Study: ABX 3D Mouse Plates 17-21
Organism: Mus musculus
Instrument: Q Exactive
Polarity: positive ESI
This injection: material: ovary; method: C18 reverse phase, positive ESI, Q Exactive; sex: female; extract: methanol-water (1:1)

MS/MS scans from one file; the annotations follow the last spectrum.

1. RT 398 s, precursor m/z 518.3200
86.0965(0.101) (C5H12N+)
104.1068(1.000) (C5H14NO+)
146.9813(0.106) (C2H5NaO4P+)
299.9884(0.075)
313.2724(0.069) (C19H37O3+)
459.2491(0.361) (C21H41NaO7P+ (loss of C3H9N))
504.1230(0.078)
2. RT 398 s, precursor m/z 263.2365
55.0545(0.093) (C4H7+)
57.0702(0.189) (C4H9+)
67.0545(0.391) (C5H7+)
69.0701(0.145) (C5H9+)
71.0856(0.108) (C5H11+)
79.0542(0.115) (C6H7+)
81.0700(0.644) (C6H9+)
83.0854(0.156) (C6H11+)
91.0541(0.089) (C7H7+)
93.0698(0.225) (C7H9+)
95.0854(0.659) (C7H11+)
105.0695(0.099) (C8H9+)
107.0856(0.204) (C8H11+)
109.1010(0.456) (C8H13+)
119.0853(0.198) (C9H11+)
121.1011(0.258) (C9H13+)
123.1168(0.267) (C9H15+)
133.1009(0.251) (C10H13+)
135.1164(0.162) (C10H15+)
147.1165(0.191) (C11H15+)
149.1324(0.129) (C11H17+)
151.1480(0.087) (C11H19+)
161.1323(0.187) (C12H17+)
163.1479(0.126) (C12H19+)
175.1478(0.104) (C13H19+ (loss of C5H12O))
217.0739(0.081)
245.2261(0.559) (C18H29+ (loss of H2O))
263.2363(1.000) (precursor)
3. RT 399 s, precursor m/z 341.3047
57.0340(0.201) (C3H5O+)
57.0703(0.862) (C4H9+)
67.0546(0.104) (C5H7+)
69.0702(0.064) (C5H9+)
71.0857(0.499) (C5H11+)
81.0701(0.183) (C6H9+)
83.0856(0.169) (C6H11+)
85.1013(0.272) (C6H13+)
95.0855(0.269) (C7H11+)
97.1010(0.097) (C7H13+)
109.1009(0.099) (C8H13+)
341.3044(1.000) (precursor)
4. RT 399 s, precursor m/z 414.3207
52.0560(0.043)
55.0546(0.048) (C4H7+)
57.0703(0.058) (C4H9+)
60.0447(0.200) (C2H6NO+)
67.0546(0.062) (C5H7+)
81.0699(0.110) (C6H9+)
83.0859(0.047) (C6H11+)
93.0695(0.049) (C7H9+)
95.0855(0.281) (C7H11+)
97.1012(0.048) (C7H13+)
109.1012(0.122) (C8H13+)
119.0853(0.081) (C9H11+)
121.1014(0.050) (C9H13+)
123.1157(0.049) (C9H15+)
142.1581(0.057) (C9H20N+)
149.8309(0.054)
161.1326(0.055) (C12H17+)
184.0726(0.065) (C9H12O4+•)
216.1871(0.045) (C16H24+•)
280.2639(0.107) (C18H34NO+)
340.2847(0.057) (C20H38NO3+ (loss of C3H6O2))
351.1835(0.088)
372.3087(0.068)
414.3203(1.000) (precursor)
5. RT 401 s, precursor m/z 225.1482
55.0548(0.159) (C4H7+)
67.0544(0.243) (C5H7+)
69.0703(0.216) (C5H9+)
79.0540(0.253) (C6H7+)
81.0335(1.000) (C5H5O+)
81.0699(0.348) (C6H9+)
83.0488(0.258) (C5H7O+)
83.0856(0.631) (C6H11+)
91.0540(0.300) (C7H7+)
93.0699(0.264) (C7H9+)
95.0489(0.515) (C6H7O+)
95.0855(0.351) (C7H11+)
97.1014(0.236) (C7H13+)
105.0703(0.239) (C8H9+)
107.0857(0.156) (C8H11+)
109.1014(0.193) (C8H13+)
111.0807(0.193) (C7H11O+)
119.0857(0.219) (C9H11+)
129.0699(0.177) (C10H9+ (loss of C3H12O3))
131.0860(0.209) (C10H11+ (loss of C3H10O3))
133.1014(0.236) (C10H13+ (loss of C3H8O3))
147.1165(0.331) (C11H15+ (loss of C2H6O3))
149.0962(0.075) (C10H13O+ (loss of C3H8O2))
157.1014(0.196) (C12H13+ (loss of CH8O3))
175.1118(0.265) (C12H15O+ (loss of CH6O2))
175.1475(0.444)
193.1221(0.637) (C12H17O2+ (loss of CH4O))
193.1596(0.144)
6. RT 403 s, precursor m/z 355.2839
55.0547(0.207) (C4H7+)
57.0340(0.143) (C3H5O+)
57.0703(0.436) (C4H9+)
67.0545(0.366) (C5H7+)
69.0701(0.464) (C5H9+)
71.0858(0.578) (C5H11+)
81.0699(0.863) (C6H9+)
83.0855(0.502) (C6H11+)
85.1012(0.207) (C6H13+)
93.0697(0.143) (C7H9+)
95.0854(1.000) (C7H11+)
97.1010(0.458) (C7H13+)
107.0851(0.157) (C8H11+)
109.1010(0.462) (C8H13+)
111.1166(0.171) (C8H15+)
119.0854(0.096) (C9H11+)
121.1011(0.111) (C9H13+)
123.1166(0.248) (C9H15+)
133.1008(0.196) (C10H13+)
137.1323(0.108) (C10H17+)
141.1269(0.146) (C9H17O+)
147.1165(0.137) (C11H15+)
149.1325(0.102) (C11H17+)
155.1429(0.280) (C10H19O+)
161.1324(0.136) (C12H17+)
245.2260(0.215) (C18H29+)
263.2371(0.210) (C18H31O+ (loss of C3H8O3))
355.2840(0.622) (precursor)
7. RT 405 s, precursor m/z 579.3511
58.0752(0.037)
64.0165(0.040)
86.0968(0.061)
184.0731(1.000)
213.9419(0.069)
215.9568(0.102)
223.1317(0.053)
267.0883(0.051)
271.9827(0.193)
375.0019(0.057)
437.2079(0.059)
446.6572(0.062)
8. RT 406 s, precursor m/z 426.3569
60.0812(0.130) (C3H10N+)
85.0284(1.000) (C4H5O2+)
144.1017(0.035)
426.3572(0.294) (precursor)

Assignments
1 (518.3200): C24H50NO7P, seen as [M+Na]+: LPC 16:0. The spectrum gives chain length, not branching or attachment site.
2 (263.2365): Ion formula C18H31O+; adduct and structure open. Class: Fatty Acyls.
3 (341.3047): Ion formula C21H41O3+; adduct and structure open. Class: Glycerolipids.
4 (414.3207): Ion formula C23H44NO5+; adduct and structure open.
5 (225.1482): Ion C13H21O3+, likely [M+H]+ of C13H20O3; structure open.
Possible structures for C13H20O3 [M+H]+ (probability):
  methyl 8-(furan-2-yl)octanoate, COC(=O)CCCCCCCc1ccco1 (0.43)
  1-(furan-2-yl)-6-methoxy-6-methylheptan-3-one, COC(C)(C)CCC(=O)CCc1ccco1 (0.04)
  not listed (0.53)
6 (355.2839): Ion formula C21H39O4+; adduct and structure open.
7 (579.3511): Not annotated.
8 (426.3569): Ion formula C25H48NO4+; adduct and structure open. Class: Fatty Acyls.
